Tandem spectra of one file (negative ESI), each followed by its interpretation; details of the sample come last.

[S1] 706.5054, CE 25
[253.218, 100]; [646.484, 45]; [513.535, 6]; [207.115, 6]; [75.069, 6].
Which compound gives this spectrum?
Composition C37H73NO9P-; not identified further. RT = 7.5 min.
Peaks: 253.218 C16H29O2- | 646.484 C35H69NO7P- (C2H4O2 lost)

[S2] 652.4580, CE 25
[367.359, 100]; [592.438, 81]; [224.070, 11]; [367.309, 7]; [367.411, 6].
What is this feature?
Fragments are those of a lysophosphatidylcholine. Mass fits LPC 24:0, C32H66NO7P, as [M+HCOO]-. RT = 7.5 min.
Peaks: 224.070 C7H15NO5P- | 367.359 C24H47O2- | 592.438 C31H63NO7P- (C2H4O2 lost)

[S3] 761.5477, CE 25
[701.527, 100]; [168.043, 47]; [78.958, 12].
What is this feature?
Ion C40H78N2O9P-, likely [M+HCOO]- of C39H77N2O7P; structure open. Likely class: Sphingolipids. RT = 7.6 min.
Peaks: 168.043 C4H11NO4P- | 701.527 C38H74N2O7P- (C2H4O2 lost)

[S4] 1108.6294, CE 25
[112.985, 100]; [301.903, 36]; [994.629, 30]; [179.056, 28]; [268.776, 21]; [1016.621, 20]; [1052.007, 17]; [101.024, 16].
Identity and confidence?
No confident match or formula. RT = 7.6 min

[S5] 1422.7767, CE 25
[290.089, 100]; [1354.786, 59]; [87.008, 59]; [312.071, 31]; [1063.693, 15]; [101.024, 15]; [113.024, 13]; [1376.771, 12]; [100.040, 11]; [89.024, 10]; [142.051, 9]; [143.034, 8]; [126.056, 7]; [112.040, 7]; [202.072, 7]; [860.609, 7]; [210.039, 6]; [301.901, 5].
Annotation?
Composition C66H117N3NaO28-; not identified further. Likely class: Sphingolipids. This ion alone may not settle the call. RT = 7.6 min.
Peaks: 112.040 C5H6NO2- | 113.024 C5H5O3- | 126.056 C6H8NO2- | 142.051 C6H8NO3- | 202.072 C8H12NO5- | 210.039 C7H9NNaO5- | 290.089 C11H16NO8- | 312.071 C11H15NNaO8- | 1376.771 C65H115N3NaO26- (CH2O2 lost)

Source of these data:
Species: Homo sapiens
Mass spectrometer: ABI Sciex 6600 TripleTOF
Preparation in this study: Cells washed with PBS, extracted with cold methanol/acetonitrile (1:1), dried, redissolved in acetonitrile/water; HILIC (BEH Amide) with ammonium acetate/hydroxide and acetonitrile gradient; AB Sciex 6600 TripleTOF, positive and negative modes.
Run details: strain: PLC/PRF/5 (PLC) hepatocellular carcinoma cell line; genotype: wild type; material: Cultured cells; chromatography: HILIC; ACQUITY UPLC BEH Amide (100 x 2.1mm,1.7um)
Dataset: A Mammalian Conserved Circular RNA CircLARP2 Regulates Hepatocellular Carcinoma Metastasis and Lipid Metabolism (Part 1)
